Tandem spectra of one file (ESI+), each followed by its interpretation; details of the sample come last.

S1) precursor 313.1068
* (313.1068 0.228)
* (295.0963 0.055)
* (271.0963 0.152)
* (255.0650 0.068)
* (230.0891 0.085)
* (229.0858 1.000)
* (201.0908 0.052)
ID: Ion formula C18H17O5+; adduct and structure open. Estimated probability 0.99. RT = 284 s.
Annotated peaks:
- 201.0908: C13H13O2+
- 229.0858: C14H13O3+ (C4H4O2 lost)
- 255.0650: C15H11O4+ (C3H6O lost)
- 271.0963: C16H15O4+ (C2H2O lost)
- 295.0963: C18H15O4+ (H2O lost)
- 313.1068: C18H17O5+ (precursor)

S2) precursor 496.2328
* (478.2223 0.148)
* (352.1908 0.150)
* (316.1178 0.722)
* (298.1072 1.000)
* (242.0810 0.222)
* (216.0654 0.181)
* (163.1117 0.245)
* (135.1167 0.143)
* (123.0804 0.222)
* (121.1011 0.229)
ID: Ion formula C28H34NO7+; adduct and structure open. Estimated probability 0.98. RT = 287 s.
Annotated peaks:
- 121.1011: C9H13+
- 123.0804: C8H11O+
- 135.1167: C10H15+
- 163.1117: C11H15O+
- 216.0654: C12H10NO3+
- 242.0810: C14H12NO3+
- 298.1072: C17H16NO4+
- 316.1178: C17H18NO5+
- 352.1908: C22H26NO3+
- 478.2223: C28H32NO6+ (H2O lost)

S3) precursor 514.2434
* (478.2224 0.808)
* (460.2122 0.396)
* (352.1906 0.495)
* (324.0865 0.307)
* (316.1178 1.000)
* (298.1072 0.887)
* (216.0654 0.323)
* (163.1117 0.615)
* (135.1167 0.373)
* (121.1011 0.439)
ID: Likely formula C28H35NO8 ([M+H]+, ion C28H36NO8+). Estimated probability 0.95. RT = 282 s.
Chance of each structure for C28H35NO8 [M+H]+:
- CCC1C=CC(O)C(C)OC(=O)C(C)=CCC(=O)Nc2cc(O)cc3c2OC2(CC1)CC(=O)C(C)C3O2, p=0.10
- CCC1C=CC(C(C)O)OC(=O)C(C)=CCC(=O)Nc2cc(O)cc3c2OC2(CC1)CC(=O)C(C)C3O2, p=0.04
- other, p=0.86
Annotated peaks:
- 121.1011: C9H13+
- 135.1167: C10H15+
- 163.1117: C11H15O+
- 216.0654: C12H10NO3+
- 298.1072: C17H16NO4+
- 316.1178: C17H18NO5+
- 324.0865: C18H14NO5+
- 352.1906: C22H26NO3+
- 460.2122: C28H30NO5+ (3 H2O lost)
- 478.2224: C28H32NO6+ (2 H2O lost)

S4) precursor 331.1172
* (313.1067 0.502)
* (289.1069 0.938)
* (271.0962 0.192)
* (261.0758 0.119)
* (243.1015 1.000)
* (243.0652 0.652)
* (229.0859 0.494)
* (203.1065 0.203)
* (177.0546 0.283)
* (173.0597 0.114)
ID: Likely formula C18H18O6 ([M+H]+, ion C18H19O6+). Estimated probability 0.99. RT = 282 s.
Chance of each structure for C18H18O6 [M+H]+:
- CCCC1(O)CC(=O)c2c(Cc3cc(O)cc(=O)o3)cccc2O1, p=0.12
- Phaeochromycin B, CCCc1cc(O)c2c(c1-c1cc(O)cc(=O)o1)CC(O)CC2=O, p=0.06
- other, p=0.82
Annotated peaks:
- 173.0597: C11H9O2+
- 177.0546: C10H9O3+
- 203.1065: C13H15O2+
- 229.0859: C14H13O3+
- 243.0652: C14H11O4+ (C4H8O2 lost)
- 243.1015: C15H15O3+ (C3H4O3 lost)
- 261.0758: C14H13O5+ (C4H6O lost)
- 271.0962: C16H15O4+ (C2H4O2 lost)
- 289.1069: C16H17O5+ (C2H2O lost)
- 313.1067: C18H17O5+ (H2O lost)

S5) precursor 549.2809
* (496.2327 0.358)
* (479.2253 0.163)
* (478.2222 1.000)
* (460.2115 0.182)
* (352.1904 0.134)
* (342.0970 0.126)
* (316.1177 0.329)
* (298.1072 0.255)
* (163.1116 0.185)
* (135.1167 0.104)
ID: Likely formula C28H37NO9 ([M+NH4]+, ion C28H41N2O9+). Estimated probability 0.97. RT = 282 s.
Annotated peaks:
- 135.1167: C10H15+
- 163.1116: C11H15O+
- 298.1072: C17H16NO4+
- 316.1177: C17H18NO5+
- 352.1904: C22H26NO3+
- 460.2115: C28H30NO5+ (H11NO4 lost)
- 478.2222: C28H32NO6+ (H9NO3 lost)
- 496.2327: C28H34NO7+ (2 H2O + NH3 lost)

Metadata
Acquired on: Q Exactive
This injection: run type: pooled QC; method: C18 reversed phase, positive mode DDA, Q Exactive
Dataset: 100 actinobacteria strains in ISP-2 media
